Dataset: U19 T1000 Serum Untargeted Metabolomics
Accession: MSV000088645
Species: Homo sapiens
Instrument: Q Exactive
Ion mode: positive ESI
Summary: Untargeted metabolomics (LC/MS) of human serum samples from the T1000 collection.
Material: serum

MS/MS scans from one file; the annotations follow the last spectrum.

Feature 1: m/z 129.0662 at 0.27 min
'83.0606': 100 = C4H7N2+ (loss of CH2O2); '84.0446': 53 = C4H6NO+ (loss of CH3NO); '84.0810': 17; '129.0662': 42 = precursor
Feature 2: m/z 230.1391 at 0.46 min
'60.0813': 9 = C3H10N+; '85.0286': 100 = C4H5O2+; '86.0320': 4; '171.0655': 20 = C8H11O4+ (loss of C3H9N); '230.1392': 41 = precursor
Feature 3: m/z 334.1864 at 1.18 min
'154.1231': 14 = C9H16NO+; '166.1230': 37 = C10H16NO+; '167.1263': 6; '196.1340': 8 = C11H18NO2+; '250.1443': 7 = C14H20NO3+ (loss of CH8O4); '262.1442': 19 = C15H20NO3+ (loss of H8O4); '263.1478': 4; '280.1548': 10 = C15H22NO4+ (loss of 3 H2O); '298.1656': 10 = C15H24NO5+ (loss of 2 H2O); '316.1760': 100 = C15H26NO6+ (loss of H2O); '317.1794': 20; '334.1866': 56 = precursor
Feature 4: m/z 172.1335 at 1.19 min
'55.0184': 4 = C3H3O+; '95.0856': 6 = C7H11+ (loss of C2H7NO2); '109.1014': 3 = C8H13+ (loss of CH5NO2); '119.0858': 8 = C9H11+ (loss of 2 H2O + NH3); '137.0965': 36 = C9H13O+ (loss of H2O + NH3); '138.0998': 4; '154.1229': 100 = C9H16NO+ (loss of H2O); '155.1069': 5 = C9H15O2+ (loss of NH3); '155.1261': 11; '172.1334': 59 = precursor
Feature 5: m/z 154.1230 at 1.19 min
'55.0184': 14 = C3H3O+ (loss of C6H13N); '67.0547': 5 = C5H7+ (loss of C4H9NO); '91.0544': 5 = C7H7+ (loss of C2H9NO); '93.0701': 4 = C7H9+ (loss of C2H7NO); '95.0857': 9 = C7H11+ (loss of C2H5NO); '109.1015': 8 = C8H13+ (loss of CH3NO); '110.0966': 2; '113.9640': 3; '119.0859': 14 = C9H11+ (loss of H2O + NH3); '126.1282': 3 = C8H16N+ (loss of CO); '136.1125': 6 = C9H14N+ (loss of H2O); '137.0966': 53 = C9H13O+ (loss of NH3); '138.0999': 6; '154.1230': 100 = precursor
Feature 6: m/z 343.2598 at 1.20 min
'137.0966': 4; '154.1229': 27 = C9H16NO+; '155.1263': 3; '172.1335': 100 = C9H18NO2+; '173.1371': 10
Feature 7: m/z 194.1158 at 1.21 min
'58.0657': 2 = C3H8N+; '89.0598': 2; '131.9510': 1; '135.0444': 7; '154.1226': 1; '176.1050': 21 = C9H15NNaO+ (loss of H2O); '177.0891': 7 = C9H14NaO2+ (loss of NH3); '177.1084': 3; '178.0924': 1; '194.1159': 100 = precursor
Feature 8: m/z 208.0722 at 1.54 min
'84.9599': 54; '86.9331': 3; '102.9706': 6; '125.9865': 19; '136.0510': 100 = C6H6N3O+ (loss of C3H4O2); '137.0486': 4; '137.0542': 8; '141.0228': 3; '143.9922': 3; '143.9970': 16; '148.0508': 9 = C7H6N3O+ (loss of C2H4O2); '149.0602': 3; '175.2188': 4; '190.0616': 60 = C9H8N3O2+ (loss of H2O); '191.0648': 4; '192.1023': 3; '208.0723': 6 = precursor
Feature 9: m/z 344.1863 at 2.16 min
'254.1178': 3 = C16H16NO2+ (loss of C4H10O2); '308.1649': 13 = C20H22NO2+ (loss of 2 H2O); '309.1683': 3; '326.1755': 78 = C20H24NO3+ (loss of H2O); '327.1789': 18; '344.1861': 100 = precursor
Feature 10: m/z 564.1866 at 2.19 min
'148.0509': 20 = C7H6N3O+; '148.0873': 5 = C8H10N3+; '176.0823': 100 = C9H10N3O+; '177.0857': 8; '388.1541': 55 = C19H23ClN5O2+; '389.1573': 13; '390.1510': 8; '564.1858': 7 = precursor
Feature 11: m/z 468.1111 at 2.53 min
'53.0086': 3; '67.0638': 3; '91.8924': 6; '116.8509': 3; '130.0337': 3; '148.0508': 22 = C7H6N3O+; '148.0874': 5 = C8H10N3+; '176.0823': 100 = C9H10N3O+; '177.0858': 9; '177.1982': 3; '217.0264': 3; '302.7108': 4; '369.3833': 4; '388.1540': 55 = C19H23ClN5O2+ (loss of SO3); '388.1772': 5; '389.1582': 11; '390.1521': 7; '452.8784': 4; '468.1114': 9 = precursor
Feature 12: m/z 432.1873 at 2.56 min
'89.0599': 11 = C4H9O2+; '133.0863': 8 = C6H13O3+; '141.0186': 16 = C6H5O4+; '157.1015': 32 = C12H13+; '158.1051': 4; '175.1121': 28 = C12H15O+; '203.1073': 100 = C13H15O2+; '204.1106': 12; '256.1549': 3
Feature 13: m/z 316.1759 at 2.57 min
'102.0917': 22 = C5H12NO+; '124.0757': 5 = C7H10NO+; '154.1230': 51 = C9H16NO+; '166.1229': 64 = C10H16NO+; '196.1339': 100 = C11H18NO2+; '197.1376': 16; '214.2133': 5; '220.1333': 34 = C13H18NO2+ (loss of C2H8O4); '250.1444': 12 = C14H20NO3+ (loss of CH6O3); '255.7512': 6; '262.1448': 15 = C15H20NO3+ (loss of 3 H2O); '280.1548': 17 = C15H22NO4+ (loss of 2 H2O); '316.1761': 17 = precursor
Feature 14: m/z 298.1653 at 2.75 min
'52.0547': 5; '66.0157': 5; '68.0773': 5; '71.9955': 5; '75.9710': 5; '87.0903': 5; '89.0600': 7 = C4H9O2+; '91.8921': 18; '97.0288': 13 = C5H5O2+; '100.0560': 6; '129.8509': 5; '151.8978': 6; '154.1230': 26 = C9H16NO+; '166.1229': 100 = C10H16NO+; '167.1267': 10; '168.2113': 5; '193.1395': 7; '202.8895': 5; '250.1445': 23 = C14H20NO3+ (loss of CH4O2); '262.1441': 74 = C15H20NO3+ (loss of 2 H2O); '263.1482': 10; '280.1545': 32 = C15H22NO4+ (loss of H2O); '298.1655': 26 = precursor
Feature 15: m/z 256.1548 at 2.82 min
'137.0965': 3; '157.1015': 39 = C12H13+ (loss of CH9NO4); '158.1048': 6; '175.1122': 33 = C12H15O+ (loss of CH7NO3); '176.1156': 4; '203.1074': 100 = C13H15O2+ (loss of 2 H2O + NH3); '204.1106': 16; '232.9284': 7; '256.1544': 20 = precursor
Feature 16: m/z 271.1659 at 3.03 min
'50.9671': 6; '61.9091': 7; '61.9578': 7; '71.9349': 6; '84.0447': 24 = C4H6NO+; '84.9601': 10; '86.0967': 25 = C5H12N+; '90.9767': 37; '97.1014': 20 = C7H13+; '111.0805': 7 = C7H11O+; '122.1436': 7; '123.0805': 13 = C8H11O+; '125.0967': 13 = C8H13O+; '125.1602': 9; '126.1283': 18 = C8H16N+; '127.0685': 7; '129.0664': 23 = C5H9N2O2+; '130.0504': 100 = C5H8NO3+; '133.0654': 12 = C9H9O+; '135.0033': 11; '138.9408': 7; '147.0767': 38 = C5H11N2O3+; '174.1902': 8; '181.0093': 8; '192.1390': 12 = C12H18NO+ (loss of CH5NO3); '204.9577': 8; '220.9062': 9; '254.1393': 11 = C13H20NO4+ (loss of NH3)
Feature 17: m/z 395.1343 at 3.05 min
'141.0187': 9 = C6H5O4+; '145.1016': 11 = C11H13+; '173.0965': 10 = C12H13O+; '191.1072': 100 = C12H15O2+; '192.1104': 12; '219.1018': 3
Feature 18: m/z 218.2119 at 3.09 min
'58.0657': 1; '67.0548': 1 = C5H7+; '70.0656': 3; '71.0495': 4 = C4H7O+; '71.0859': 2 = C5H11+; '74.9054': 1; '81.0700': 1 = C6H9+; '82.9451': 3; '88.0760': 9; '90.9767': 2; '91.8907': 2; '93.0701': 2 = C7H9+; '95.0858': 2 = C7H11+; '102.0916': 2; '106.0865': 5; '106.9042': 1; '128.9511': 1; '145.1015': 4; '155.0860': 2; '163.0757': 6; '165.8613': 2; '173.0964': 5; '191.1073': 3; '200.1732': 1; '200.2015': 7 = C12H26NO+ (loss of H2O); '218.2119': 100 = precursor

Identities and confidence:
1 (129.0662): The ion is C5H9N2O2+. Likely class: Carboxylic acids and derivatives.
Chance of each structure: Glutamine, NC(=O)CCC(N)C(=O)O as [M+H-H2O]+ 30% | 2-Amino-4-cyanobutanoic acid, N#CCCC(N)C(=O)O as [M+H]+ 17% | 5-amino-3,4-dihydro-2H-pyrrole-2-carboxylic acid, NC1=NC(C(=O)O)CC1 as [M+H]+ 6% | none of these 47%
2 (230.1391): Fragments are those of a acylcarnitine. Mass fits CAR 4:1, C11H19NO4, as [M+H]+.
3 (334.1864): C15H28NO7+; most likely C15H27NO7 as [M+H]+. No structure assigned.
4 (172.1335): Level 2: gabapentin | C9H17NO2 | [M+H]+ | NCC1(CC(=O)O)CCCCC1. Belongs to Carboxylic acids and derivatives.
5 (154.1230): The ion is C9H16NO+.
6 (343.2598): The ion is C18H35N2O4+. Likely class: Carboxylic acids and derivatives.
7 (194.1158): [M+Na]+ of C9H17NO2: gabapentin, NCC1(CC(=O)O)CCCCC1. Likely class: Carboxylic acids and derivatives.
Chance of each structure for C9H17NO2 [M+Na]+: gabapentin, NCC1(CC(=O)O)CCCCC1 95% | none of these 5%
8 (208.0722): C9H10N3O3+; most likely C9H9N3O3 as [M+H]+. No structure assigned.
Chance of each structure for C9H9N3O3 [M+H]+: triazolopropionic acid, O=C(O)CCn1nc2ccccn2c1=O 45% | none of these 55%
9 (344.1863): Level 3: C20H25NO4 | [M+H]+ | 6beta-Naltrexol or isomer | Oc1ccc2c3c1OC1C(O)CCC4(O)C(C2)N(CC2CC2)CCC314
10 (564.1866): C25H31ClN5O8+; most likely C25H30ClN5O8 as [M+H]+. No structure assigned. Likely class: Diazinanes.
Chance of each structure for C25H30ClN5O8 [M+H]+: O=C(O)C1OC(Oc2ccc(N3CCN(CCCn4nc5ccccn5c4=O)CC3)cc2Cl)C(O)C(O)C1O (in silico) 21% | none of these 79%
11 (468.1111): C19H23ClN5O5S+; most likely C19H22ClN5O5S as [M+H]+. No structure assigned. Likely class: Diazinanes.
Chance of each structure for C19H22ClN5O5S [M+H]+: O=c1n(CCCN2CCN(c3ccc(OS(=O)(=O)O)c(Cl)c3)CC2)nc2ccccn12 (in silico) 14% | O=c1n(CCCN2CCN(c3ccc(Cl)c(OS(=O)(=O)O)c3)CC2)nc2ccccn12 (in silico) 8% | none of these 78%
12 (432.1873): C19H30NO10+; most likely C19H26O10 as [M+NH4]+. No structure assigned.
13 (316.1759): The ion is C15H26NO6+.
14 (298.1653): The ion is C15H24NO5+.
15 (256.1548): C13H22NO4+; most likely C13H18O4 as [M+NH4]+. No structure assigned.
16 (271.1659): C13H23N2O4+; most likely C13H22N2O4 as [M+H]+. No structure assigned. Likely class: Carboxylic acids and derivatives.
17 (395.1343): The ion is C19H23O9+.
Chance of each structure for C19H24O10 [M+H-H2O]+: CC(Cc1ccc(C(C)C(=O)OC2OC(C(=O)O)C(O)C(O)C2O)cc1)C(=O)O 30% | none of these 70%
18 (218.2119): The ion is C12H28NO2+. Likely class: Fatty Acyls.
